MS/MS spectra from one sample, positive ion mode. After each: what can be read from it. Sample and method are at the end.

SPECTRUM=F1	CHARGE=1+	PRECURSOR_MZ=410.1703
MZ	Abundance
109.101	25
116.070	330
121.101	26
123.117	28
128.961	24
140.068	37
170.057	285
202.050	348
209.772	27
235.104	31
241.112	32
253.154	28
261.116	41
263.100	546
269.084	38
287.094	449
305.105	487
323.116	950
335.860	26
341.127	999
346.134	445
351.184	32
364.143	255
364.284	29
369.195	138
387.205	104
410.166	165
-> Not annotated. Elutes at 4.0 min.

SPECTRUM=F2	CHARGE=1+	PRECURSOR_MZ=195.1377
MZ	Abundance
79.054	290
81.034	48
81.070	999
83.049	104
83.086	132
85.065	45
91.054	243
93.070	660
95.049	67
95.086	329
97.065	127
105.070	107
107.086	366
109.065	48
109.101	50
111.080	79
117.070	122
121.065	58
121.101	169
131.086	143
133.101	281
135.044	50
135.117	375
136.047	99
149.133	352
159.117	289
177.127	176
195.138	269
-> Fragment formulas: 93.070 C7H9+, 81.070 C6H9+. Ion formula C12H19O2+; adduct and structure open. Estimated probability 1.00. Elutes at 4.3 min.

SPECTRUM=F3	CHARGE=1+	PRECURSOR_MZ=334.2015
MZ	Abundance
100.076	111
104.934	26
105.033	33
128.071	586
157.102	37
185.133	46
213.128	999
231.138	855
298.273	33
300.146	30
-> Ion formula C19H28NO4+; adduct and structure open. Estimated probability 1.00. Elutes at 3.9 min.

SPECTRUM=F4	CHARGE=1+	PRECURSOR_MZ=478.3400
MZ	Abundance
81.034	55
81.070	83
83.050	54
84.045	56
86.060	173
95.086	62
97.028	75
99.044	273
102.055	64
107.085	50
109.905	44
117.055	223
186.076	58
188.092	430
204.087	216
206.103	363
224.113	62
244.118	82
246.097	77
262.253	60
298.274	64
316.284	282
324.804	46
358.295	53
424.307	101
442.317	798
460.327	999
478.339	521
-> Fragments: 460.327 C24H46NO7+, 442.317 C24H44NO6+, 188.092 C8H14NO4+. Ion C24H48NO8+, likely [M+H]+ of C24H47NO8; structure open. Estimated probability 0.97. Elutes at 4.4 min.

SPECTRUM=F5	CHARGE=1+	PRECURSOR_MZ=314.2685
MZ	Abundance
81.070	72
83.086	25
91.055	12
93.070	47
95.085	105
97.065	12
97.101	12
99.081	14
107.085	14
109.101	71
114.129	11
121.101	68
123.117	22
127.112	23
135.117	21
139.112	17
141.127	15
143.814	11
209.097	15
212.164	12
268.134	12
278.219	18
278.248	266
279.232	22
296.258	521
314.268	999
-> Assigned ions: 296.258 C18H34NO2+, 278.248 C18H32NO+, 121.101 C9H13+, 109.101 C8H13+, 95.085 C7H11+, 81.070 C6H9+. Ion formula C18H36NO3+; adduct and structure open. Estimated probability 0.99. Elutes at 3.9 min.

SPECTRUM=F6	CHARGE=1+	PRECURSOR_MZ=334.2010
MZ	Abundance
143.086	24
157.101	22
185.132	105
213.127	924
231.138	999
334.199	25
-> Ion formula C19H28NO4+; adduct and structure open. Estimated probability 1.00. Elutes at 3.7 min.

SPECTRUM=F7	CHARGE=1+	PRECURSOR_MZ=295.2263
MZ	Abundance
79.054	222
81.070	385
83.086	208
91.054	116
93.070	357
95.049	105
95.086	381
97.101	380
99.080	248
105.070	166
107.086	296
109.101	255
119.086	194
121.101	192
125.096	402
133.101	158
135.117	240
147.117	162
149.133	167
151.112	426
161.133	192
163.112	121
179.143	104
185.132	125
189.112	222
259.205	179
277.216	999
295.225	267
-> Ion formula C18H31O3+; adduct and structure open. Estimated probability 1.00. Elutes at 4.4 min.

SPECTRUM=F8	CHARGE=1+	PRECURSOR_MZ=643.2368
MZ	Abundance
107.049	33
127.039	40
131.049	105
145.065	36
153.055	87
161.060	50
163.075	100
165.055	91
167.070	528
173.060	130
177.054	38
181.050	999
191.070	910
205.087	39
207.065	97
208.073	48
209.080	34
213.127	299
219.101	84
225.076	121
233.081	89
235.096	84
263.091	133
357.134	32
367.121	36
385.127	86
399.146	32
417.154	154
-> Putatively HDPP-syringaresinol (C33H38O13, [M+H]+): c1(OC)cc(C2OCC3C(c4cc(OC)c(OC(CO)C(=O)c5cc(OC)c(O)c(OC)c5)c(OC)c4)OCC23)cc(OC)c1O. Elutes at 3.7 min.

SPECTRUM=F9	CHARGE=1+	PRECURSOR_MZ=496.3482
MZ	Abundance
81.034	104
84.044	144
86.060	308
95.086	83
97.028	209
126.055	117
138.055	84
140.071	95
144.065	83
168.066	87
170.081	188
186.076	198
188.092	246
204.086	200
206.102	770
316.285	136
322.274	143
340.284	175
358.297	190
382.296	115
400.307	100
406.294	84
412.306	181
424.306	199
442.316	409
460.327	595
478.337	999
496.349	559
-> Main product ions: 478.337 C24H48NO8+, 460.327 C24H46NO7+, 206.102 C8H16NO5+. Ion C24H50NO9+, likely [M+H]+ of C24H49NO9; structure open. Estimated probability 0.81. Elutes at 4.1 min.

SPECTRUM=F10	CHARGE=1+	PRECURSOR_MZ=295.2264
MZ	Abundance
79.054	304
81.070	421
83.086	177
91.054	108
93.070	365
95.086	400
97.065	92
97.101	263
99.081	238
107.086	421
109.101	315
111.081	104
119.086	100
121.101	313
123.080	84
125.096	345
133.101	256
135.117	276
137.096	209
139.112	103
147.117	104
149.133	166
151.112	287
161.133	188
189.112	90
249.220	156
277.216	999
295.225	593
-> Losses: H2O (water) to 277.216. Level 3: C18H30O3 | [M+H]+ | FA 18:3;O or isomer. Only the carbons, unsaturation and extra oxygens of the chain are known. Elutes at 4.1 min.

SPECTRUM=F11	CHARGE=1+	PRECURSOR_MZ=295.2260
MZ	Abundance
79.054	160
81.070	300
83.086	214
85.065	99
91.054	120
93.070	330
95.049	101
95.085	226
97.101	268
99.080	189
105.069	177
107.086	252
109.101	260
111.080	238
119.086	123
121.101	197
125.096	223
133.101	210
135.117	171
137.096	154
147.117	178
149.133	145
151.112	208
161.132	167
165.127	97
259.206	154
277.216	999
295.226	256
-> Fragment formulas: 277.216 C18H29O2+, 93.070 C7H9+. Ion formula C18H31O3+; adduct and structure open. Estimated probability 0.99. Elutes at 4.2 min.

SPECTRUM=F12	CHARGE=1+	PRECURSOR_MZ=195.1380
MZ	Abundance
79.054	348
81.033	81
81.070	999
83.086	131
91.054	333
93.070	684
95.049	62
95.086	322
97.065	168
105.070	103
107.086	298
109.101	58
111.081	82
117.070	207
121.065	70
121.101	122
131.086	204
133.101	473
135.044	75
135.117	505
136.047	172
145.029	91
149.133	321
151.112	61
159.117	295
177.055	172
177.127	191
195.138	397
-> Ion formula C12H19O2+; adduct and structure open. Estimated probability 1.00. Elutes at 3.8 min.

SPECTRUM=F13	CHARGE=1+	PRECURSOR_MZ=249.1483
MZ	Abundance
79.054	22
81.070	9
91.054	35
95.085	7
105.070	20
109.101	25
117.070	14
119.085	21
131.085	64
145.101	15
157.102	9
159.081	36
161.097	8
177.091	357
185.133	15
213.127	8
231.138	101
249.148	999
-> Peaks explained: 231.138 C15H19O2+, 177.091 C11H13O2+. Ion formula C15H21O3+; adduct and structure open. Estimated probability 1.00. Elutes at 3.6 min.

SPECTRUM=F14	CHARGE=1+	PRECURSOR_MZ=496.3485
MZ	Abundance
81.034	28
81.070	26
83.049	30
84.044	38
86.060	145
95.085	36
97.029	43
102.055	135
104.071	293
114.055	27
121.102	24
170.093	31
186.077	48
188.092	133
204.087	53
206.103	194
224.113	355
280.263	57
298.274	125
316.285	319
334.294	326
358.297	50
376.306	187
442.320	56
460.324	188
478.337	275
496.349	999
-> Ion C24H50NO9+, likely [M+H]+ of C24H49NO9; structure open. Estimated probability 0.95. Elutes at 4.2 min.

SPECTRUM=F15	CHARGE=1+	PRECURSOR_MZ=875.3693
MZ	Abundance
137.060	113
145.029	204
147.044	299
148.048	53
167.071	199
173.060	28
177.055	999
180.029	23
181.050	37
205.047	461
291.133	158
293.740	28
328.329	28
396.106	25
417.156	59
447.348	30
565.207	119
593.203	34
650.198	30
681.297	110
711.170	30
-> Not annotated. Elutes at 3.8 min.

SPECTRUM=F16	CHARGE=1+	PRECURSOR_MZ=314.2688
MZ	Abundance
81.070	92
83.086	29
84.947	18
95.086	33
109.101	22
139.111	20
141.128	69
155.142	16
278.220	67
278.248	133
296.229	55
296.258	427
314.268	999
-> Fragments: 296.258 C18H34NO2+, 278.248 C18H32NO+. Ion formula C18H36NO3+; adduct and structure open. Estimated probability 0.99. Elutes at 4.1 min.

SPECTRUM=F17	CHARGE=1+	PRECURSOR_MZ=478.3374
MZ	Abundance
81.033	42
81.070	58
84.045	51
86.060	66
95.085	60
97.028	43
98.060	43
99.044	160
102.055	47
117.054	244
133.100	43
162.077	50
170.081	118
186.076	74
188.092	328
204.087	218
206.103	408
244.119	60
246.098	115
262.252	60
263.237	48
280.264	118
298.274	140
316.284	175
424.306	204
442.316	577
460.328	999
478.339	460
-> Ion formula C24H48NO8+; adduct and structure open. Estimated probability 1.00. Elutes at 4.4 min.

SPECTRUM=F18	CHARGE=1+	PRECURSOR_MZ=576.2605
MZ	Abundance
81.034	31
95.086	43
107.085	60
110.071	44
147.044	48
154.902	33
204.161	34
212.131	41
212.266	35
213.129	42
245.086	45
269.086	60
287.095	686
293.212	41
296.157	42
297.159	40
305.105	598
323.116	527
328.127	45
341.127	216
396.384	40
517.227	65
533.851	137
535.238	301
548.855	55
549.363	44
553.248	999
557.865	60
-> No confident match or formula. Elutes at 4.0 min.

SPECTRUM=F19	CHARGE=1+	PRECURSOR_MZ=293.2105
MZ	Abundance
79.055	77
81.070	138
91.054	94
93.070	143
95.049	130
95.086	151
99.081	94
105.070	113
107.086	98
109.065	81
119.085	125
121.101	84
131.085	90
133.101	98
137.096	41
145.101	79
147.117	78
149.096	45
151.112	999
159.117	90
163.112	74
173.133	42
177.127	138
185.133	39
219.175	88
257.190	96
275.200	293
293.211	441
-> Ion formula C18H29O3+; adduct and structure open. Estimated probability 1.00. Elutes at 3.8 min.

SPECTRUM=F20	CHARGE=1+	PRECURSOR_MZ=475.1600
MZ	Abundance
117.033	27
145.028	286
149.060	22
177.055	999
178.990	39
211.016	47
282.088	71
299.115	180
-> Unknown. Elutes at 3.7 min.

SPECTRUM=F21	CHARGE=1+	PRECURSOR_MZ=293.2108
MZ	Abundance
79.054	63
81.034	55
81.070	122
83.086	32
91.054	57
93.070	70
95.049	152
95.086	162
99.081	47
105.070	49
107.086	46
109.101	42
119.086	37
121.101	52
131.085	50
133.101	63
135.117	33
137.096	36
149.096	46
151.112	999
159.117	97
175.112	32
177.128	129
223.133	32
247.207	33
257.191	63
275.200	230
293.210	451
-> Ion formula C18H29O3+; adduct and structure open. Estimated probability 1.00. Elutes at 3.7 min.

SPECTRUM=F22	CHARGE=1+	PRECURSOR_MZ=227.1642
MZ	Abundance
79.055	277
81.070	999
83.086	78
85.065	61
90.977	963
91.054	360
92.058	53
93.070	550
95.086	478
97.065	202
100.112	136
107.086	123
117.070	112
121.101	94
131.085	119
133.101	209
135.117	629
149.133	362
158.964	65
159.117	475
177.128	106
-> Ion C13H23O3+, likely [M+H]+ of C13H22O3; structure open. Estimated probability 0.90. Elutes at 4.4 min.

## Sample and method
Source: Zea mays, Bacillus subtilis
Acquired on: Q-Exactive
Preparation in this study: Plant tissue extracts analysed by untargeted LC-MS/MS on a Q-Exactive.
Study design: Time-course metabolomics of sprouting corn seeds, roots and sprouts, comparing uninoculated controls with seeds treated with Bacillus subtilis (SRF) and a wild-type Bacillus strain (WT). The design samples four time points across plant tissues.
This injection: material: seed; time: time point T4
Dataset: Corn Time Laps II
Repository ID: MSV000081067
